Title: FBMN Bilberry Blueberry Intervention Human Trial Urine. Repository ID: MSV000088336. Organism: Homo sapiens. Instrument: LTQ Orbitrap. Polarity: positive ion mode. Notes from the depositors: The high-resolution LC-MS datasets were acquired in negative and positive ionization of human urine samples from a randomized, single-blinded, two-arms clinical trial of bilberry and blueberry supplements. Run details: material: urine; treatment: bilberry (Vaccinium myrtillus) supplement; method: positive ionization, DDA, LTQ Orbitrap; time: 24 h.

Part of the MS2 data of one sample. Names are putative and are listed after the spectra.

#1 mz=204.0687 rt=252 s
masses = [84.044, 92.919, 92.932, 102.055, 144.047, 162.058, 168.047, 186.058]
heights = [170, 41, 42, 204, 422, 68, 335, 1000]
ion = ["C4H6NO+ loss of C4H8O2S", "", "", "C4H8NO2+ loss of C4H6OS", "C6H10NOS+ loss of C2H4O2", "C6H12NO2S+ loss of C2H2O", "C8H10NOS+ loss of 2 H2O", "C8H12NO2S+ loss of H2O"]
#2 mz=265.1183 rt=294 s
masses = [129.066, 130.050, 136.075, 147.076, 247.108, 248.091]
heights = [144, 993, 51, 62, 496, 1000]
ion = ["C5H9N2O2+ loss of C8H8O2", "C5H8NO3+ loss of C8H9NO", "C8H10NO+ loss of C5H7NO3", "C5H11N2O3+ loss of C8H6O", "C13H15N2O3+ loss of H2O", "C13H14NO4+ loss of NH3"]
#3 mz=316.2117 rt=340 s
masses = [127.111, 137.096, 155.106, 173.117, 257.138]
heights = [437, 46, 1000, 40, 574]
ion = ["C8H15O+ loss of C8H15NO4", "C9H13O+ loss of C7H17NO4", "C9H15O2+ loss of C7H15NO3", "C9H17O3+ loss of C7H13NO2", "C13H21O5+ loss of C3H9N"]
#4 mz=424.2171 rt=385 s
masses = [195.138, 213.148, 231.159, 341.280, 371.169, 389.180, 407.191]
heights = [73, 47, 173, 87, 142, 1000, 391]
ion = ["C12H19O2+", "C12H21O3+", "C12H23O4+ loss of C6H11NO6", "", "C18H27O8+ loss of 2 H2O + NH3", "C18H29O9+ loss of H2O + NH3", "C18H31O10+ loss of NH3"]
#5 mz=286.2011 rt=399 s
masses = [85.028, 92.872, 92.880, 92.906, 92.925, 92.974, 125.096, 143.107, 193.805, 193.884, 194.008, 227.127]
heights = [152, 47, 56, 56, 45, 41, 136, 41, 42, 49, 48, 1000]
ion = ["C4H5O2+", "", "", "", "", "", "C8H13O+ loss of C7H15NO3", "C8H15O2+ loss of C7H13NO2", "", "", "", "C12H19O4+ loss of C3H9N"]
#6 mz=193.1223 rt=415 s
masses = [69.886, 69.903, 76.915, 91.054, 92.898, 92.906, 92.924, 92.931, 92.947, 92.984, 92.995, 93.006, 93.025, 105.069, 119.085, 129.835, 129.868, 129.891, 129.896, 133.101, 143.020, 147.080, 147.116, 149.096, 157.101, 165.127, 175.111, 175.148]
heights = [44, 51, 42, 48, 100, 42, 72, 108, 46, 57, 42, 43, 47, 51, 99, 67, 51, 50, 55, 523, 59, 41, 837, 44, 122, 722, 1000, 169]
ion = ["", "", "", "C7H7+ loss of C5H10O2", "", "", "", "", "", "", "", "", "", "C8H9+ loss of C4H8O2", "C9H11+ loss of C3H6O2", "", "", "", "", "C10H13+ loss of C2H4O2", "", "C10H11O+ loss of C2H6O", "C11H15+ loss of CH2O2", "C10H13O+ loss of C2H4O", "C12H13+ loss of 2 H2O", "C11H17O+ loss of CO", "C12H15O+ loss of H2O", ""]
#7 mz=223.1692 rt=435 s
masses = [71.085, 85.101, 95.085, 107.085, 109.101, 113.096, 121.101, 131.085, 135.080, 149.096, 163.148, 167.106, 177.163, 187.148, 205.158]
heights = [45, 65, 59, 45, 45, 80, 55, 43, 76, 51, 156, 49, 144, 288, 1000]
ion = ["C5H11+ loss of C9H12O2", "C6H13+ loss of C8H10O2", "C7H11+ loss of C7H12O2", "C8H11+ loss of C6H12O2", "C8H13+ loss of C6H10O2", "C7H13O+ loss of C7H10O", "C9H13+ loss of C5H10O2", "", "C9H11O+ loss of C5H12O", "C10H13O+ loss of C4H10O", "C12H19+ loss of C2H4O2", "C10H15O2+ loss of C4H8", "C13H21+ loss of CH2O2", "C14H19+ loss of 2 H2O", "C14H21O+ loss of H2O"]
#8 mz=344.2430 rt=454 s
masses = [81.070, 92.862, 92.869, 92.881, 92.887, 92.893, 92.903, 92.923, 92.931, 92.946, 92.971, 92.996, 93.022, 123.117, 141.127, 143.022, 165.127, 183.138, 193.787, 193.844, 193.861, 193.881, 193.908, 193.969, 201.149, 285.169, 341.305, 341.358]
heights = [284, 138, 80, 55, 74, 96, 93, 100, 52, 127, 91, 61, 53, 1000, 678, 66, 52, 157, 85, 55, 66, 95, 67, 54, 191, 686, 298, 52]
ion = ["C6H9+", "", "", "", "", "", "", "", "", "", "", "", "", "C9H15+", "C9H17O+", "", "C11H17O+ loss of C7H17NO4", "C11H19O2+ loss of C7H15NO3", "", "", "", "", "", "", "C11H21O3+ loss of C7H13NO2", "C15H25O5+ loss of C3H9N", "", ""]
#9 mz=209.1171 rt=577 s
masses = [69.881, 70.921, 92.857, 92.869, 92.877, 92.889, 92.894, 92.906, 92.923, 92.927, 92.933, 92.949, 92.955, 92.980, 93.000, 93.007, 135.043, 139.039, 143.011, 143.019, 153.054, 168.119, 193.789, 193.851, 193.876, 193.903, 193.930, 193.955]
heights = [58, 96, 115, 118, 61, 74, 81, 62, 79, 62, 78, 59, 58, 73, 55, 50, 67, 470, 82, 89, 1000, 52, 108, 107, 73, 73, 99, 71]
ion = ["", "", "", "", "", "", "", "", "", "", "", "", "", "", "", "", "C8H7O2+ loss of C4H10O", "C7H7O3+ loss of C5H10", "", "", "C8H9O3+ loss of C4H8", "", "", "", "", "", "", ""]

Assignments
1 (204.0687): Tentative composition C8H14NO3S+.
2 (265.1183): Level 3: C13H16N2O4 | [M+H]+ | Phenylacetylglutamine or isomer | NC(=O)CCC(NC(=O)Cc1ccccc1)C(=O)O
3 (316.2117): The ion is C16H30NO5+.
4 (424.2171): Likely formula C18H30O10 ([M+NH4]+, ion C18H34NO10+).
5 (286.2011): The ion is C15H28NO4+.
6 (193.1223): The ion is C12H17O2+.
7 (223.1692): Likely formula C14H22O2 ([M+H]+, ion C14H23O2+).
8 (344.2430): The ion is C18H34NO5+.
9 (209.1171): The ion is C12H17O3+.
